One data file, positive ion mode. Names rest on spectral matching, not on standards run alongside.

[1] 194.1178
58.066 | 15.6 (C3H8N+)
71.952 | 15.6
89.060 | 35.8
107.049 | 2.5 (C7H7O+ (loss of C4H9NO))
107.070 | 2.4
107.960 | 2.4
112.979 | 3.5
128.019 | 2.7
130.017 | 2.5
130.989 | 7.6
133.086 | 7.9
135.044 | 52.0 (C8H7O2+ (loss of C3H9N))
136.048 | 4.1
194.117 | 100.0 (precursor)
Interpretation: The ion is C11H16NO2+. It comes off at 35.3 min.
Candidates for C11H16NO2 [M]+, with the chance of each: (4-carboxyphenyl)methyl-trimethylazanium, C[N+](C)(C)Cc1ccc(C(=O)O)cc1, p=0.23 | other, p=0.77

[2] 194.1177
58.066 | 16.0 (C3H8N+)
71.952 | 17.2
89.060 | 35.4
107.049 | 3.2 (C7H7O+ (loss of C4H9NO))
107.070 | 2.3
107.960 | 2.5
112.979 | 4.2
128.019 | 2.7
130.989 | 9.2
133.086 | 7.1
135.044 | 54.0 (C8H7O2+ (loss of C3H9N))
136.047 | 6.2
136.087 | 2.3
194.117 | 100.0 (precursor)
Interpretation: The ion is C11H16NO2+. It comes off at 34.9 min.
Candidates for C11H16NO2 [M]+, with the chance of each: (4-carboxyphenyl)methyl-trimethylazanium, C[N+](C)(C)Cc1ccc(C(=O)O)cc1, p=0.23 | other, p=0.77

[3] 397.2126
57.070 | 20.1 (C4H9+)
71.086 | 25.8 (C5H11+)
85.101 | 23.8 (C6H13+)
89.060 | 100.0
90.063 | 5.0
133.086 | 31.9
174.091 | 13.9 (C11H12NO+)
177.113 | 7.8
239.148 | 12.8
379.305 | 62.1
380.308 | 15.3
395.197 | 17.6
395.698 | 9.8
397.213 | 32.3 (precursor)
Interpretation: Likely formula C23H28N2O4 ([M+H]+, ion C23H29N2O4+). It comes off at 35.1 min.

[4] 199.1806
72.045 | 5.5 (C3H6NO+)
74.097 | 100.0 (C4H12N+)
75.100 | 4.1
83.086 | 5.4 (C6H11+)
100.076 | 31.6 (C5H10NO+ (loss of C6H13N))
114.055 | 12.0
158.154 | 3.1
199.180 | 47.2 (precursor)
Interpretation: Likely formula C11H22N2O ([M+H]+, ion C11H23N2O+). Likely class: Organic carbonic acids and derivatives. It comes off at 35.3 min.
Candidates for C11H22N2O [M+H]+, with the chance of each: 3-cyclohexyl-1,1-diethylurea, CCN(CC)C(=O)NC1CCCCC1, p=0.20 | other, p=0.80

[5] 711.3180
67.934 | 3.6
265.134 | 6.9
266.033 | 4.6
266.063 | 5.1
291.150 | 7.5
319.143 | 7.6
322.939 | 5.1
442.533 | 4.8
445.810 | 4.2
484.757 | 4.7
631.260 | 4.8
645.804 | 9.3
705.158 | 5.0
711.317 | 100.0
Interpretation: Not annotated. It comes off at 35.2 min.

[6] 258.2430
57.070 | 11.8 (C4H9+)
58.065 | 6.9 (C3H8N+)
62.060 | 11.0 (C2H8NO+)
71.086 | 7.5 (C5H11+)
72.045 | 12.1 (C3H6NO+)
85.101 | 4.8 (C6H13+)
167.073 | 18.3
168.076 | 3.3
212.237 | 5.6 (C14H30N+ (loss of CH2O2))
230.248 | 100.0 (C14H32NO+ (loss of CO))
231.251 | 11.9
240.232 | 36.6 (C15H30NO+ (loss of H2O))
241.236 | 8.2
258.243 | 89.0 (precursor)
Interpretation: Likely formula C15H31NO2 ([M+H]+, ion C15H32NO2+). Likely class: Carboxylic acids and derivatives. It comes off at 35.3 min.
Candidates for C15H31NO2 [M+H]+, with the chance of each: CCCCCCCCCCCCN(C=O)CCO (in silico), p=0.20 | other, p=0.80

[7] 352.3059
57.070 | 17.2 (C4H9+)
71.086 | 20.6 (C5H11+)
85.101 | 28.8 (C6H13+)
89.060 | 100.0
103.075 | 11.6 (C5H11O2+)
133.086 | 30.4
133.104 | 11.1
148.087 | 16.4
171.119 | 11.1
195.123 | 33.4 (C8H19O5+)
230.140 | 57.1
293.128 | 13.2
335.279 | 93.5 (C18H39O5+ (loss of NH3))
336.283 | 16.2
Interpretation: The ion is C18H42NO5+. Likely class: Organooxygen compounds. It comes off at 34.7 min.
Candidates for C18H38O5 [M+NH4]+, with the chance of each: 2-[2-[2-(2-decoxyethoxy)ethoxy]ethoxy]ethanol, CCCCCCCCCCOCCOCCOCCOCCO, p=0.12 | 2-[2-[2-[2-(8-methylnonoxy)ethoxy]ethoxy]ethoxy]ethanol, CC(C)CCCCCCCOCCOCCOCCOCCO, p=0.08 | 2-[2-[2-[2-(5-methylnonoxy)ethoxy]ethoxy]ethoxy]ethanol, CCCCC(C)CCCCOCCOCCOCCOCCO, p=0.06 | other, p=0.74

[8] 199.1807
72.045 | 5.4 (C3H6NO+)
74.097 | 100.0 (C4H12N+)
75.100 | 5.1
83.086 | 5.3 (C6H11+)
100.076 | 33.1 (C5H10NO+ (loss of C6H13N))
114.055 | 10.6
158.154 | 4.7 (C9H20NO+ (loss of C2H3N))
199.180 | 45.2 (precursor)
Interpretation: Likely formula C11H22N2O ([M+H]+, ion C11H23N2O+). Likely class: Organic carbonic acids and derivatives. It comes off at 35.2 min.
Candidates for C11H22N2O [M+H]+, with the chance of each: 3-cyclohexyl-1,1-diethylurea, CCN(CC)C(=O)NC1CCCCC1, p=0.20 | other, p=0.80

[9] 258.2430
57.070 | 13.8 (C4H9+)
58.066 | 5.8 (C3H8N+)
62.060 | 7.9 (C2H8NO+)
71.086 | 9.4 (C5H11+)
72.045 | 15.7 (C3H6NO+)
166.065 | 5.2
167.073 | 34.0
168.077 | 4.5
212.237 | 5.2 (C14H30N+ (loss of CH2O2))
230.248 | 92.0 (C14H32NO+ (loss of CO))
231.251 | 18.1
240.232 | 33.3 (C15H30NO+ (loss of H2O))
241.236 | 7.1
258.243 | 100.0 (precursor)
Interpretation: Likely formula C15H31NO2 ([M+H]+, ion C15H32NO2+). It comes off at 35.1 min.
Candidates for C15H31NO2 [M+H]+, with the chance of each: CCCCCCCCCCCCN(C=O)CCO (in silico), p=0.20 | other, p=0.80

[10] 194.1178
58.066 | 14.9 (C3H8N+)
71.952 | 16.7
89.060 | 36.2
107.049 | 2.7 (C7H7O+ (loss of C4H9NO))
107.070 | 2.8
112.978 | 4.4
128.019 | 3.8
129.020 | 2.3
130.017 | 2.3
130.989 | 8.3
133.086 | 8.9
135.044 | 56.5 (C8H7O2+ (loss of C3H9N))
136.047 | 6.1
194.117 | 100.0 (precursor)
Interpretation: The ion is C11H16NO2+. It comes off at 35.0 min.
Candidates for C11H16NO2 [M]+, with the chance of each: (4-carboxyphenyl)methyl-trimethylazanium, C[N+](C)(C)Cc1ccc(C(=O)O)cc1, p=0.23 | other, p=0.77

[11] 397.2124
57.070 | 17.1 (C4H9+)
71.086 | 22.3 (C5H11+)
85.101 | 25.7 (C6H13+)
89.060 | 100.0
133.086 | 38.0
174.091 | 31.5 (C11H12NO+)
177.112 | 10.0
239.148 | 13.1
379.305 | 61.7
380.307 | 17.3
381.180 | 11.4 (C22H25N2O4+ (loss of CH4))
395.196 | 48.4
395.697 | 29.1
397.213 | 69.5 (precursor)
Interpretation: Likely formula C23H28N2O4 ([M+H]+, ion C23H29N2O4+). It comes off at 35.2 min.

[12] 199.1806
72.045 | 5.1 (C3H6NO+)
74.097 | 100.0 (C4H12N+)
75.100 | 4.8
83.086 | 4.9 (C6H11+)
100.076 | 33.4 (C5H10NO+ (loss of C6H13N))
114.055 | 11.2
158.154 | 4.6 (C9H20NO+ (loss of C2H3N))
199.180 | 44.1 (precursor)
Interpretation: Likely formula C11H22N2O ([M+H]+, ion C11H23N2O+). Likely class: Organic carbonic acids and derivatives. It comes off at 34.7 min.
Candidates for C11H22N2O [M+H]+, with the chance of each: 3-cyclohexyl-1,1-diethylurea, CCN(CC)C(=O)NC1CCCCC1, p=0.20 | other, p=0.80

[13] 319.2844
57.070 | 32.0 (C4H9+)
71.086 | 31.9 (C5H11+)
80.948 | 5.7
85.101 | 27.0 (C6H13+)
89.060 | 100.0
90.063 | 5.1
99.117 | 3.2
107.071 | 8.0 (C4H11O3+)
133.086 | 17.8
151.096 | 39.2 (C6H15O4+)
319.283 | 4.1 (precursor)
Interpretation: The ion is C18H39O4+. Likely class: Organooxygen compounds. It comes off at 34.8 min.

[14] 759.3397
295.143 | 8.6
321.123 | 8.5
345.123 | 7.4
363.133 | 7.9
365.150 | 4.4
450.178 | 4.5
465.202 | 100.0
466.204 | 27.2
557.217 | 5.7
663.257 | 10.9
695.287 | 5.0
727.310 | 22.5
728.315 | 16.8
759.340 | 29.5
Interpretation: Unassigned. It comes off at 34.8 min.

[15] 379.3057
57.070 | 20.3 (C4H9+)
71.086 | 15.9 (C5H11+)
73.065 | 6.1 (C4H9O+)
80.948 | 6.5
85.101 | 17.1 (C6H13+)
89.060 | 100.0 (C4H9O2+)
107.967 | 12.0
133.086 | 37.0 (C6H13O3+)
160.123 | 5.2
239.150 | 14.4 (C10H23O6+)
338.230 | 22.6
349.154 | 19.3
377.150 | 11.2
379.305 | 19.1 (precursor)
Interpretation: The ion is C20H43O6+. Likely class: Organooxygen compounds. It comes off at 35.0 min.

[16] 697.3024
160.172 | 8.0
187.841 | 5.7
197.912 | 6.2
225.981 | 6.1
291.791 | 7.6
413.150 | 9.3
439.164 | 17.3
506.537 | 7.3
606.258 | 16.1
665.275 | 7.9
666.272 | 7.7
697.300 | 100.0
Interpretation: No annotation. It comes off at 35.2 min.

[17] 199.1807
72.045 | 5.1 (C3H6NO+)
74.097 | 100.0 (C4H12N+)
75.100 | 4.7
83.086 | 6.4 (C6H11+)
100.076 | 31.9 (C5H10NO+ (loss of C6H13N))
114.055 | 12.5
158.154 | 3.8
199.180 | 46.7 (precursor)
Interpretation: Likely formula C11H22N2O ([M+H]+, ion C11H23N2O+). Likely class: Organic carbonic acids and derivatives. It comes off at 34.9 min.
Candidates for C11H22N2O [M+H]+, with the chance of each: 3-cyclohexyl-1,1-diethylurea, CCN(CC)C(=O)NC1CCCCC1, p=0.20 | other, p=0.80

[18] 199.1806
72.045 | 5.0 (C3H6NO+)
74.097 | 100.0 (C4H12N+)
75.100 | 4.5
83.086 | 5.9 (C6H11+)
100.076 | 32.5 (C5H10NO+ (loss of C6H13N))
114.055 | 10.4
158.154 | 4.1 (C9H20NO+ (loss of C2H3N))
199.181 | 45.2 (precursor)
Interpretation: Likely formula C11H22N2O ([M+H]+, ion C11H23N2O+). Likely class: Organic carbonic acids and derivatives. It comes off at 35.4 min.
Candidates for C11H22N2O [M+H]+, with the chance of each: 3-cyclohexyl-1,1-diethylurea, CCN(CC)C(=O)NC1CCCCC1, p=0.20 | other, p=0.80

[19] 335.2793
57.070 | 22.9 (C4H9+)
71.086 | 28.2 (C5H11+)
80.948 | 11.6
85.102 | 23.6 (C6H13+)
89.060 | 100.0
92.002 | 4.8
133.086 | 31.2
151.096 | 15.2 (C6H15O4+)
195.123 | 21.9 (C8H19O5+)
267.204 | 5.0
299.141 | 5.2
319.283 | 11.7
335.280 | 14.8 (precursor)
Interpretation: The ion is C18H39O5+. Likely class: Organooxygen compounds. It comes off at 34.7 min.

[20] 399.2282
73.029 | 9.5
80.948 | 4.4
89.060 | 7.5
110.096 | 7.4 (C7H12N+)
133.086 | 6.1
174.091 | 54.6 (C11H12NO+)
175.095 | 5.9
200.106 | 5.1 (C13H14NO+)
226.143 | 11.2 (C12H20NO3+)
227.118 | 4.7
238.143 | 16.2 (C13H20NO3+)
367.202 | 7.9 (C22H27N2O3+ (loss of CH4O))
397.213 | 19.9
399.228 | 100.0 (precursor)
Interpretation: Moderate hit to Mitragynine, CCC1CN2CCc3c([nH]c4cccc(OC)c34)C2CC1C(=COC)C(=O)OC; C23H30N2O4 as [M+H]+. The formula is firmer than the structure. Class: Alkaloids and derivatives / Corynanthean-type alkaloids. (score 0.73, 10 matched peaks). It comes off at 34.9 min.

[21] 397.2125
75.044 | 6.1 (C3H7O2+)
110.096 | 6.8 (C7H12N+)
174.091 | 35.0 (C11H12NO+)
226.143 | 9.1 (C12H20NO3+)
227.118 | 7.0 (C14H15N2O+)
238.143 | 8.9 (C13H20NO3+)
255.149 | 49.0 (C16H19N2O+)
256.154 | 9.2
279.149 | 7.1 (C18H19N2O+)
281.165 | 11.2 (C18H21N2O+)
381.179 | 10.4 (C22H25N2O4+ (loss of CH4))
395.196 | 46.5
395.697 | 32.8
397.213 | 100.0 (precursor)
Interpretation: Likely formula C23H28N2O4 ([M+H]+, ion C23H29N2O4+). It comes off at 34.7 min.
Candidates, with the chance of each: Paynantheine, C=CC1CN2CCc3c([nH]c4cccc(OC)c34)C2CC1C(=COC)C(=O)OC as [M+H]+, p=0.05 | 7-Hydroxymitragynine, CCC1CN2CCC3(O)C(=Nc4cccc(OC)c43)C2CC1C(=COC)C(=O)OC as [M+H-H2O]+, p=0.05 | other, p=0.90

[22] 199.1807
72.045 | 5.2 (C3H6NO+)
74.097 | 100.0 (C4H12N+)
75.100 | 4.3
83.086 | 5.4 (C6H11+)
100.076 | 32.8 (C5H10NO+ (loss of C6H13N))
114.055 | 11.7
158.154 | 4.2 (C9H20NO+ (loss of C2H3N))
199.180 | 41.1 (precursor)
Interpretation: Likely formula C11H22N2O ([M+H]+, ion C11H23N2O+). Likely class: Organic carbonic acids and derivatives. It comes off at 35.0 min.
Candidates for C11H22N2O [M+H]+, with the chance of each: 3-cyclohexyl-1,1-diethylurea, CCN(CC)C(=O)NC1CCCCC1, p=0.20 | other, p=0.80

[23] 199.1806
72.045 | 5.9 (C3H6NO+)
74.097 | 100.0 (C4H12N+)
75.100 | 4.7
83.086 | 5.6 (C6H11+)
100.076 | 31.2 (C5H10NO+ (loss of C6H13N))
114.055 | 11.0
158.154 | 3.8
199.180 | 43.7 (precursor)
Interpretation: Likely formula C11H22N2O ([M+H]+, ion C11H23N2O+). Likely class: Organic carbonic acids and derivatives. It comes off at 34.8 min.
Candidates for C11H22N2O [M+H]+, with the chance of each: 3-cyclohexyl-1,1-diethylurea, CCN(CC)C(=O)NC1CCCCC1, p=0.20 | other, p=0.80

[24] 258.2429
57.070 | 13.0 (C4H9+)
58.066 | 9.3 (C3H8N+)
62.060 | 12.1 (C2H8NO+)
71.086 | 9.1 (C5H11+)
72.045 | 14.4 (C3H6NO+)
85.101 | 4.7 (C6H13+)
166.065 | 4.8
167.073 | 22.3
212.237 | 7.7 (C14H30N+ (loss of CH2O2))
230.248 | 100.0 (C14H32NO+ (loss of CO))
231.252 | 18.0
240.232 | 39.8 (C15H30NO+ (loss of H2O))
241.236 | 8.2
258.243 | 92.7 (precursor)
Interpretation: Likely formula C15H31NO2 ([M+H]+, ion C15H32NO2+). Likely class: Carboxylic acids and derivatives. It comes off at 35.2 min.
Candidates for C15H31NO2 [M+H]+, with the chance of each: CCCCCCCCCCCCN(C=O)CCO (in silico), p=0.20 | other, p=0.80

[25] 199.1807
72.045 | 5.3 (C3H6NO+)
74.097 | 100.0 (C4H12N+)
75.100 | 4.5
83.086 | 4.9 (C6H11+)
100.076 | 30.5 (C5H10NO+ (loss of C6H13N))
114.055 | 11.1
158.154 | 3.6
199.180 | 42.1 (precursor)
Interpretation: Likely formula C11H22N2O ([M+H]+, ion C11H23N2O+). Likely class: Organic carbonic acids and derivatives. It comes off at 34.9 min.
Candidates for C11H22N2O [M+H]+, with the chance of each: 3-cyclohexyl-1,1-diethylurea, CCN(CC)C(=O)NC1CCCCC1, p=0.20 | other, p=0.80

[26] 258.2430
57.070 | 15.3 (C4H9+)
58.066 | 8.2 (C3H8N+)
62.060 | 9.9 (C2H8NO+)
71.086 | 13.4 (C5H11+)
72.045 | 12.2 (C3H6NO+)
166.065 | 8.5
167.073 | 56.7
190.955 | 7.0
212.238 | 7.9 (C14H30N+ (loss of CH2O2))
230.248 | 100.0 (C14H32NO+ (loss of CO))
231.251 | 19.1
240.232 | 40.7 (C15H30NO+ (loss of H2O))
241.235 | 5.5
258.243 | 93.3 (precursor)
Interpretation: Likely formula C15H31NO2 ([M+H]+, ion C15H32NO2+). It comes off at 35.0 min.
Candidates for C15H31NO2 [M+H]+, with the chance of each: CCCCCCCCCCCCN(C=O)CCO (in silico), p=0.20 | other, p=0.80

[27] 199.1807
72.045 | 5.3 (C3H6NO+)
74.097 | 100.0 (C4H12N+)
75.100 | 4.3
83.086 | 5.8 (C6H11+)
100.076 | 32.4 (C5H10NO+ (loss of C6H13N))
114.055 | 10.7
158.154 | 3.7
199.180 | 43.7 (precursor)
Interpretation: Likely formula C11H22N2O ([M+H]+, ion C11H23N2O+). Likely class: Organic carbonic acids and derivatives. It comes off at 35.1 min.
Candidates for C11H22N2O [M+H]+, with the chance of each: 3-cyclohexyl-1,1-diethylurea, CCN(CC)C(=O)NC1CCCCC1, p=0.20 | other, p=0.80

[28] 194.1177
58.066 | 15.7 (C3H8N+)
71.952 | 14.5
89.060 | 38.4
107.049 | 2.4 (C7H7O+ (loss of C4H9NO))
107.070 | 2.7
109.959 | 2.4
112.978 | 2.8
128.019 | 2.8
130.017 | 2.2
130.989 | 8.5
133.086 | 8.2
135.044 | 55.0 (C8H7O2+ (loss of C3H9N))
136.048 | 5.0
194.117 | 100.0 (precursor)
Interpretation: The ion is C11H16NO2+. It comes off at 34.7 min.
Candidates for C11H16NO2 [M]+, with the chance of each: (4-carboxyphenyl)methyl-trimethylazanium, C[N+](C)(C)Cc1ccc(C(=O)O)cc1, p=0.23 | other, p=0.77

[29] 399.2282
73.029 | 13.9
89.060 | 11.5
110.096 | 11.6 (C7H12N+)
168.102 | 5.9 (C9H14NO2+)
174.091 | 52.9 (C11H12NO+)
175.094 | 6.0
226.143 | 17.7 (C12H20NO3+)
238.144 | 14.2 (C13H20NO3+)
298.119 | 6.8
328.154 | 5.8 (C19H22NO4+ (loss of C4H9N))
341.155 | 5.2
367.201 | 6.5 (C22H27N2O3+ (loss of CH4O))
397.212 | 22.4
399.227 | 100.0 (precursor)
Interpretation: [M+H]+ of C23H30N2O4. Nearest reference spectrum Mitragynine, CCC1CN2CCc3c([nH]c4cccc(OC)c34)C2CC1C(=COC)C(=O)OC; the fit is partial, so an isomer is as likely. (Alkaloids and derivatives / Corynanthean-type alkaloids). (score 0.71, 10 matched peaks). It comes off at 34.9 min.

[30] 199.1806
72.045 | 4.9 (C3H6NO+)
74.097 | 100.0 (C4H12N+)
75.100 | 4.4
83.086 | 5.4 (C6H11+)
100.076 | 34.0 (C5H10NO+ (loss of C6H13N))
114.055 | 12.9
158.154 | 3.4
199.180 | 44.6 (precursor)
Interpretation: Likely formula C11H22N2O ([M+H]+, ion C11H23N2O+). Likely class: Organic carbonic acids and derivatives. It comes off at 35.2 min.
Candidates for C11H22N2O [M+H]+, with the chance of each: 3-cyclohexyl-1,1-diethylurea, CCN(CC)C(=O)NC1CCCCC1, p=0.20 | other, p=0.80

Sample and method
Organism: Mitragyna speciosa
Mass spectrometer: Q Exactive Plus
Method: positive mode, Q Exactive Plus
Strain: red vein
Material: leaf
Dataset: Mitragyna speciosa alkaloid fraction from MeOH crude extract
Repository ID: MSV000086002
